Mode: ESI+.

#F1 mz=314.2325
314.2324 = 100 [C17H32NO4+ (precursor)]
238.0490 = 3
216.1229 = 63 [C10H18NO4+]
202.1068 = 4 [C9H16NO4+]
159.0655 = 4 [C7H11O4+]
156.0355 = 3
140.1435 = 17 [C9H18N+]
123.1168 = 19 [C9H15+]
117.8833 = 3
102.0913 = 12 [C5H12NO+]
84.0807 = 4 [C5H10N+]
60.9012 = 3
60.0806 = 5 [C3H10N+]
58.0650 = 60 [C3H8N+]
Result: Ion formula C17H32NO4+; adduct and structure open. Estimated probability 1.00. Observed at 0.8 min. Energy setting: 30.

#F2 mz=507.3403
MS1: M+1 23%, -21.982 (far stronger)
507.3420 = 51 [C26H48N2NaO6+ (precursor)]
412.6906 = 6
293.1620 = 12
236.1030 = 10
202.1072 = 7 [C9H16NO4+]
184.1696 = 100 [C11H22NO+]
82.0590 = 5
74.9150 = 5
Result: Ion C26H48N2NaO6+, likely [M+Na]+ of C26H48N2O6; structure open. This ion alone may not settle the call. Estimated probability 0.92. Observed at 0.8 min. Energy setting: 30.

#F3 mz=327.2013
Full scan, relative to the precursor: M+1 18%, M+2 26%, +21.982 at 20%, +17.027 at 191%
177.1129 = 9
133.0853 = 53 [C6H13O3+ from *CCOCCOCCO]
102.1282 = 8
89.0594 = 100 [C4H9O2+ from *CCOCCO]
60.0807 = 6
Result: C14H30O8, seen as [M+H]+; assigned to heptaethylene glycol, OCCOCCOCCOCCOCCOCCOCCO. Likely class: Organooxygen compounds. Estimated probability 0.97. Observed at 0.7 min. Energy setting: 30.
Structure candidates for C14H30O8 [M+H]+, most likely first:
  heptaethylene glycol, OCCOCCOCCOCCOCCOCCOCCO 97%
  not listed 3%

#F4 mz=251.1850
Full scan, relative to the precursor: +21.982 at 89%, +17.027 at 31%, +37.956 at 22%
251.1860 = 4 [C12H27O5+ (precursor)]
195.1859 = 9
195.1227 = 6 [C8H19O5+]
145.1227 = 8 [C8H17O2+]
133.0857 = 24 [C6H13O3+]
123.0801 = 5
117.0911 = 6 [C6H13O2+]
107.0854 = 4
101.0959 = 20 [C6H13O+]
89.0595 = 100 [C4H9O2+]
83.0856 = 5 [C6H11+]
59.0490 = 33 [C3H7O+]
57.0699 = 9 [C4H9+]
55.0542 = 7 [C4H7+]
Result: [M+H]+ of C12H26O5. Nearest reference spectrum Tetraethyleneglycol monobutyl ether, CCCCOCCOCCOCCOCCO; the fit is partial, so an isomer is as likely. Observed at 0.8 min. Energy setting: 30.

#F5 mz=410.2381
123.0805 = 97 [C8H11O+]
99.0442 = 96 [C5H7O2+]
97.0640 = 93 [C6H9O+]
88.1117 = 100 [C5H14N+]
Result: Ion formula C18H36NO9+; adduct and structure open. This ion alone may not settle the call. Estimated probability 0.94. Observed at 0.6 min. Energy setting: 30.

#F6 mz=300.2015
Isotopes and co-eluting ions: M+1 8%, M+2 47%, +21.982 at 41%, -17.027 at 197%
283.1754 = 41 [C12H27O7+]
239.1492 = 3
198.1235 = 5
195.1214 = 5 [C8H19O5+ from *OCCOCCOCCOCCO]
177.1121 = 24
136.0612 = 21
133.0856 = 78 [C6H13O3+ from *CCOCCOCCO]
123.1165 = 6 [C9H15+]
89.0595 = 100 [C4H9O2+ from *CCOCCO]
88.1119 = 5
60.0809 = 5
Result: C12H26O7, seen as [M+NH4]+; assigned to Hexaethylene glycol, OCCOCCOCCOCCOCCOCCO. Likely class: Organooxygen compounds. Estimated probability 0.93. Observed at 0.7 min. Energy setting: 30.
Structure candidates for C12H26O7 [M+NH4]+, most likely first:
  Hexaethylene glycol, OCCOCCOCCOCCOCCOCCO 93%
  not listed 7%

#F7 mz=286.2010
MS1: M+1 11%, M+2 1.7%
286.2019 = 100 [C15H28NO4+ (precursor)]
227.1770 = 2
154.1605 = 3
133.0498 = 2 [C5H9O4+]
123.1164 = 16 [C9H15+]
102.0909 = 3 [C5H12NO+]
98.0959 = 2 [C6H12N+]
72.0806 = 48 [C4H10N+]
60.0807 = 7 [C3H10N+]
Result: Ion formula C15H28NO4+; adduct and structure open. Likely class: Fatty Acyls. Estimated probability 1.00. Observed at 0.7 min. Energy setting: 30.

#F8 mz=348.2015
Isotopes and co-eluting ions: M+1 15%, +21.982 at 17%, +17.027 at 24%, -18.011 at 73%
275.0049 = 42
169.0854 = 55 [C9H13O3+]
113.0598 = 51 [C6H9O2+]
60.0807 = 100 [C3H10N+]
Result: Ion formula C16H30NO7+; adduct and structure open. Estimated probability 0.90. Observed at 0.7 min. Energy setting: 30.
Structure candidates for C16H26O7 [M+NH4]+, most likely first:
  Tetraethylene glycol dimethacrylate, C=C(C)C(=O)OCCOCCOCCOCCOC(=O)C(=C)C 30%
  not listed 70%

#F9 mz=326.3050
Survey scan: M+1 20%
326.3067 = 100 [C20H40NO2+ (precursor)]
315.9754 = 5
256.2796 = 4
179.1172 = 5
117.0903 = 7 [C6H13O2+]
109.1012 = 7 [C8H13+]
64.0675 = 5
62.0600 = 11 [C2H8NO+]
Result: [M+H]+ of NAE 18:1, C20H39NO2 (rule-based lipid annotation). The chain is known only by its carbons and double bonds. Observed at 0.8 min. Energy setting: 30.

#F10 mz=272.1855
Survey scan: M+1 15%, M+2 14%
272.1853 = 100 [C14H26NO4+ (precursor)]
140.1432 = 9 [C9H18N+]
133.0492 = 2 [C5H9O4+]
123.1166 = 23 [C9H15+]
115.0387 = 2 [C5H7O3+]
84.0806 = 4 [C5H10N+]
81.0696 = 2
58.0650 = 54 [C3H8N+]
Result: Ion formula C14H26NO4+; adduct and structure open. Likely class: Fatty Acyls. Estimated probability 1.00. Observed at 0.7 min. Energy setting: 30.

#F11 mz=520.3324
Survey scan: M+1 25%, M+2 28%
389.1324 = 4
219.1770 = 4
213.0631 = 4
184.0722 = 9
177.1122 = 17 [C8H17O4+ from *CCOCCOCCOCCO]
173.0985 = 4
134.0884 = 5
133.0856 = 74 [C6H13O3+ from *CCOCCOCCO]
118.1225 = 12
113.0594 = 21 [C6H9O2+]
102.1276 = 10
89.0594 = 100 [C4H9O2+ from *CCOCCO]
87.0439 = 6 [C4H7O2+]
60.0806 = 7
Result: C22H46O12, seen as [M+NH4]+; assigned to undecaethylene glycol, OCCOCCOCCOCCOCCOCCOCCOCCOCCOCCOCCO. Likely class: Organooxygen compounds. Estimated probability 0.92. Observed at 0.7 min. Energy setting: 30.
Structure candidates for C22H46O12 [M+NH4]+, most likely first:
  undecaethylene glycol, OCCOCCOCCOCCOCCOCCOCCOCCOCCOCCOCCO 92%
  not listed 8%

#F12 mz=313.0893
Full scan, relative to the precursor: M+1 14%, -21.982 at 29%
313.0887 = 100 [C12H18NaO8+ (precursor)]
277.1442 = 7
181.0475 = 22 [C7H10NaO4+]
178.0530 = 10
159.0649 = 23 [C7H11O4+]
156.9157 = 5
155.0315 = 27 [C5H8NaO4+]
123.1169 = 6 [C9H15+]
60.0807 = 7
54.0760 = 5
Result: Ion C12H18NaO8+, likely [M+Na]+ of C12H18O8; structure open. Estimated probability 0.95. Observed at 0.7 min. Energy setting: 30.
Structure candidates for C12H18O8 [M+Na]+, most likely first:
  COC(=O)CCC(=O)OCCOC(=O)CCC(=O)OC 7%
  2-(2-acetyloxypropanoyloxy)ethyl 2-acetyloxypropanoate, CC(=O)OC(C)C(=O)OCCOC(=O)C(C)OC(C)=O 6%
  5-[2-(4-carboxybutanoyloxy)ethoxy]-5-oxopentanoic acid, O=C(O)CCCC(=O)OCCOC(=O)CCCC(=O)O 4%
  not listed 83%

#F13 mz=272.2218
272.2221 = 34 [C15H30NO3+ (precursor)]
255.1586 = 15
254.2115 = 21 [C15H28NO2+]
237.1869 = 14
196.1704 = 21
195.1389 = 22
178.1591 = 11 [C12H20N+]
167.1058 = 23
140.1430 = 16 [C9H18N+]
123.1167 = 39 [C9H15+]
88.0759 = 12 [C4H10NO+]
58.0650 = 100 [C3H8N+]
Result: Ion formula C15H30NO3+; adduct and structure open. Estimated probability 0.99. Observed at 0.9 min. Energy setting: 30.

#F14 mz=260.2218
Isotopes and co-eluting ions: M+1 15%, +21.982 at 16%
260.2218 = 100 [C14H30NO3+ (precursor)]
242.2117 = 17 [C14H28NO2+]
242.1809 = 5
224.2008 = 3 [C14H26NO+]
172.1695 = 8 [C10H22NO+]
160.0971 = 4 [C7H14NO3+]
155.1431 = 8 [C10H19O+]
154.1586 = 50 [C10H20N+]
137.1324 = 10 [C10H17+]
123.1170 = 4 [C9H15+]
88.0754 = 22 [C4H10NO+]
87.0021 = 3
86.0965 = 4 [C5H12N+]
59.0490 = 11 [C3H7O+]
Result: Ion C14H30NO3+, likely [M+H]+ of C14H29NO3; structure open. Estimated probability 0.76. Observed at 0.8 min. Energy setting: 30.

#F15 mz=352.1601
338.7342 = 18
220.8333 = 21
185.1741 = 28
184.1696 = 100 [C11H22NO+]
159.0650 = 82 [C7H11O4+]
148.8426 = 18
102.1280 = 28
60.0809 = 40
Result: Ion formula C14H26NO9+; adduct and structure open. Estimated probability 0.94. Observed at 0.7 min. Energy setting: 30.

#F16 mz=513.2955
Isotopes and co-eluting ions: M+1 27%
367.1206 = 5
325.8013 = 6
267.0600 = 16
184.0735 = 7
146.8716 = 6
119.0852 = 16 [C9H11+]
106.1027 = 5 [C5H13FN+]
100.1119 = 77 [C6H14N+]
99.0914 = 100 [C5H11N2+]
Result: Formula only (level 4): C28H35F3N6, [M+H]+. Observed at 0.8 min. Energy setting: 30.

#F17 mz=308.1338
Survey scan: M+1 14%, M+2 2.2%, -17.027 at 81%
159.0650 = 100 [C7H11O4+]
115.0387 = 4
99.0438 = 6 [C5H7O2+]
Result: Ion C12H22NO8+, likely [M+NH4]+ of C12H18O8; structure open. Estimated probability 0.99. Observed at 0.7 min. Energy setting: 30.
Structure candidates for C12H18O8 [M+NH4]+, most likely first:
  2,3-diacetyloxypropyl 2-acetyloxypropanoate, CC(=O)OCC(COC(=O)C(C)OC(C)=O)OC(C)=O 11%
  2-(3-acetyloxypropanoyloxy)ethyl 3-acetyloxypropanoate, CC(=O)OCCC(=O)OCCOC(=O)CCOC(C)=O 8%
  CC(=O)OCC(COC(C)=O)OC(=O)C(C)OC(C)=O (in silico) 3%
  5-(1,3-diacetyloxypropan-2-yloxy)-5-oxopentanoic acid, CC(=O)OCC(COC(C)=O)OC(=O)CCCC(=O)O 3%
  not listed 75%

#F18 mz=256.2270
256.2269 = 100 [C15H30NO2+ (precursor)]
238.2167 = 50 [C15H28NO+]
238.1815 = 35
220.2059 = 11 [C15H26N+]
198.1478 = 13 [C11H20NO2+]
193.1397 = 12
180.1750 = 21 [C12H22N+]
180.1381 = 13
124.0754 = 10 [C7H10NO+]
123.1169 = 27 [C9H15+]
114.0720 = 24
102.0911 = 49 [C5H12NO+]
81.0698 = 10 [C6H9+]
69.0700 = 11 [C5H9+]
Result: Ion formula C15H30NO2+; adduct and structure open. Estimated probability 0.99. Observed at 0.9 min. Energy setting: 30.

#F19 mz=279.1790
258.1693 = 17
217.1288 = 12
159.0667 = 13
149.0230 = 100
123.1164 = 20 [C9H15+]
120.0804 = 12 [C8H10N+]
58.0648 = 17 [C3H8N+]
Result: Ion formula C12H24N4NaO2+; adduct and structure open. This ion alone may not settle the call. Estimated probability 0.91. Observed at 0.8 min. Energy setting: 30.

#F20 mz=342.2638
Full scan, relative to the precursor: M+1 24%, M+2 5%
342.2634 = 100 [C19H36NO4+ (precursor)]
210.2212 = 4 [C14H28N+]
176.0913 = 5 [C7H14NO4+]
159.0649 = 8 [C7H11O4+]
144.0654 = 1 [C6H10NO3+]
125.1324 = 1 [C9H17+]
111.1164 = 2 [C8H15+]
99.0438 = 1 [C5H7O2+]
97.1008 = 1 [C7H13+]
88.1116 = 1 [C5H14N+]
83.0855 = 2 [C6H11+]
71.0856 = 1 [C5H11+]
69.0698 = 3 [C5H9+]
60.0805 = 1 [C3H10N+]
Result: Ion formula C19H36NO4+; adduct and structure open. Estimated probability 0.97. Observed at 0.9 min. Energy setting: 30.

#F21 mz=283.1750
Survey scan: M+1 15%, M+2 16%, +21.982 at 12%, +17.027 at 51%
283.1743 = 6 [C12H27O7+ (precursor)]
265.2187 = 4
252.1343 = 8
177.1124 = 9 [C8H17O4+]
152.0567 = 28
139.0751 = 4
133.0857 = 50 [C6H13O3+]
128.0705 = 25
111.0802 = 4
109.1007 = 9 [C8H13+]
103.0753 = 16 [C5H11O2+]
89.8962 = 3
89.0596 = 100 [C4H9O2+]
59.0491 = 10 [C3H7O+]
Result: [M+H]+ of C12H26O7: Hexaethylene glycol, OCCOCCOCCOCCOCCOCCO, or an isomer much like it. Likely class: Organooxygen compounds. Estimated probability 0.94. Observed at 0.7 min. Energy setting: 30.
Structure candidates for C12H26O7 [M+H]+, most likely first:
  Hexaethylene glycol, OCCOCCOCCOCCOCCOCCO 44%
  not listed 56%

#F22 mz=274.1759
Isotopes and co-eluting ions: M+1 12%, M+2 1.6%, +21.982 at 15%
274.1755 = 65 [C12H24N3O4+ (precursor)]
242.1495 = 4
185.1280 = 9 [C9H17N2O2+]
173.1282 = 100 [C8H17N2O2+]
130.0860 = 18 [C6H12NO2+]
128.0704 = 61 [C6H10NO2+]
116.0704 = 21 [C5H10NO2+]
84.0806 = 3
Result: Tentative composition C12H24N3O4+. Estimated probability 0.80. Observed at 0.8 min. Energy setting: 30.

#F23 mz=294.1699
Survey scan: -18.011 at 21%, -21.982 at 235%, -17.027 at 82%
273.7414 = 10
213.0978 = 38
149.0231 = 45 [C8H5O3+]
133.0649 = 26 [C9H9O+]
129.0885 = 9
93.9096 = 8
88.1118 = 100
88.0760 = 10
72.0807 = 46
52.0730 = 10
Result: Ion formula C16H24NO4+; adduct and structure open. This ion alone may not settle the call. Estimated probability 0.94. Observed at 0.9 min. Energy setting: 30.

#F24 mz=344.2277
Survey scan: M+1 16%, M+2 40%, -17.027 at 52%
327.2008 = 28 [C14H31O8+]
198.1246 = 5
177.1116 = 24 [C8H17O4+ from *CCOCCOCCOCCO]
133.0856 = 86 [C6H13O3+ from *CCOCCOCCO]
128.0704 = 5
102.1276 = 4
89.0595 = 100 [C4H9O2+ from *CCOCCO]
88.1120 = 10
Result: C14H30O8, seen as [M+NH4]+; assigned to heptaethylene glycol, OCCOCCOCCOCCOCCOCCOCCO. Likely class: Organooxygen compounds. Estimated probability 0.94. Observed at 0.7 min. Energy setting: 30.
Structure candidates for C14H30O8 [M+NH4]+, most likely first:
  heptaethylene glycol, OCCOCCOCCOCCOCCOCCOCCO 94%
  not listed 6%

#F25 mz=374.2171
169.0857 = 40 [C9H13O3+]
123.0802 = 30 [C8H11O+]
113.0594 = 36 [C6H9O2+]
111.0800 = 22 [C7H11O+]
111.0436 = 18 [C6H7O2+]
109.1011 = 16 [C8H13+]
109.0645 = 24 [C7H9O+]
102.1276 = 22
101.0595 = 19 [C5H9O2+]
99.0440 = 28 [C5H7O2+]
97.0646 = 29 [C6H9O+]
88.1119 = 100
74.0963 = 38
59.0603 = 22
Result: Ion formula C18H32NO7+; adduct and structure open. Estimated probability 0.93. Observed at 0.2 min. Energy setting: 30.

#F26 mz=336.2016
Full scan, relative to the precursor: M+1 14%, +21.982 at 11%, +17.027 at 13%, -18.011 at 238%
302.3657 = 39
186.9783 = 41
131.0707 = 36 [C6H11O3+]
123.0803 = 49 [C8H11O+]
115.0751 = 69 [C6H11O2+]
105.9639 = 34
101.0598 = 100 [C5H9O2+]
97.0646 = 86 [C6H9O+]
Result: Ion formula C15H30NO7+; adduct and structure open. Estimated probability 0.92. Observed at 0.0 min. Energy setting: 30.

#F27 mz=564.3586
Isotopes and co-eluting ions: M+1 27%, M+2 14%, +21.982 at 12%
184.0736 = 15 [C9H12O4+•]
177.1125 = 18 [C8H17O4+ from *CCOCCOCCOCCO]
133.0856 = 76 [C6H13O3+ from *CCOCCOCCO]
118.1230 = 6
89.0595 = 100 [C4H9O2+ from *CCOCCO]
88.1120 = 6
87.0440 = 11 [C4H7O2+]
Result: C24H50O13, seen as [M+NH4]+; assigned to dodecaethylene glycol, OCCOCCOCCOCCOCCOCCOCCOCCOCCOCCOCCOCCO. Likely class: Organooxygen compounds. Estimated probability 0.96. Observed at 0.7 min. Energy setting: 30.
Structure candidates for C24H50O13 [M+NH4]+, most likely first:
  dodecaethylene glycol, OCCOCCOCCOCCOCCOCCOCCOCCOCCOCCOCCOCCO 96%
  not listed 4%

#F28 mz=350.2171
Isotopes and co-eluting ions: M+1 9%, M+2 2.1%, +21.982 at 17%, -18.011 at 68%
169.0861 = 36 [C9H13O3+]
151.0964 = 33 [C6H15O4+]
131.0699 = 68 [C6H11O3+]
123.0802 = 93 [C8H11O+]
115.0751 = 63 [C6H11O2+]
113.0596 = 73 [C6H9O2+]
111.0803 = 71 [C7H11O+]
101.0594 = 97 [C5H9O2+]
99.0438 = 91 [C5H7O2+]
97.0647 = 100 [C6H9O+]
95.0854 = 43 [C7H11+]
59.0492 = 34 [C3H7O+]
57.0335 = 44 [C3H5O+]
55.0540 = 40 [C4H7+]
Result: Ion formula C16H32NO7+; adduct and structure open. Estimated probability 0.98. Observed at 0.0 min. Energy setting: 30.

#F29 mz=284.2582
284.2586 = 100 [C17H34NO2+ (precursor)]
266.2481 = 23 [C17H32NO+]
266.2135 = 22
127.1117 = 50 [C8H15O+]
103.0752 = 36 [C5H11O2+]
84.0805 = 22 [C5H10N+]
Result: Ion formula C17H34NO2+; adduct and structure open. Estimated probability 0.96. Observed at 0.9 min. Energy setting: 30.

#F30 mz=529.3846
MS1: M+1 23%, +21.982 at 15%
529.3840 = 100 [C28H53N2O7+ (precursor)]
421.6966 = 3
283.0357 = 8
184.1695 = 13 [C11H22NO+]
146.1175 = 7 [C7H16NO2+]
123.1173 = 4 [C9H15+]
119.0855 = 7 [C9H11+]
114.0908 = 6 [C6H12NO+]
102.0913 = 25 [C5H12NO+]
87.9119 = 3
Result: Ion formula C28H53N2O7+; adduct and structure open. Estimated probability 0.97. Observed at 0.7 min. Energy setting: 30.

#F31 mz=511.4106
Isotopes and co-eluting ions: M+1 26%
511.4107 = 100 [C29H55N2O5+ (precursor)]
429.2968 = 2
328.2474 = 14 [C18H34NO4+]
210.2215 = 71 [C14H28N+]
184.1695 = 49 [C11H22NO+]
128.1068 = 3 [C7H14NO+]
102.0911 = 25 [C5H12NO+]
97.0757 = 4 [C5H9N2+]
84.0802 = 3 [C5H10N+]
Result: The ion is best explained as C29H55N2O5+. Observed at 0.9 min. Energy setting: 30.

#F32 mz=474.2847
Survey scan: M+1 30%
415.2107 = 4 [C24H31O6+]
281.1378 = 4
135.0802 = 24 [C9H11O+]
129.0543 = 3
119.0853 = 100 [C9H11+]
60.0807 = 76 [C3H10N+]
Result: Level 4: C27H40NO6+. Observed at 0.7 min. Energy setting: 30.

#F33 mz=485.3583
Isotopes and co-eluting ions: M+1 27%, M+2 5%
485.3578 = 100 [C26H49N2O6+ (precursor)]
385.2691 = 7 [C20H37N2O5+]
345.2376 = 1
302.1958 = 12 [C15H28NO5+]
202.1072 = 2
184.1693 = 29 [C11H22NO+]
128.1066 = 3 [C7H14NO+]
123.1166 = 3 [C9H15+]
102.0911 = 43 [C5H12NO+]
53.9288 = 5
Result: Ion formula C26H49N2O6+; adduct and structure open. Likely class: Piperidines. Estimated probability 1.00. Observed at 0.8 min. Energy setting: 30.

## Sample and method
Acquired on: Thermo Orbitrap ID-X Tribrid
This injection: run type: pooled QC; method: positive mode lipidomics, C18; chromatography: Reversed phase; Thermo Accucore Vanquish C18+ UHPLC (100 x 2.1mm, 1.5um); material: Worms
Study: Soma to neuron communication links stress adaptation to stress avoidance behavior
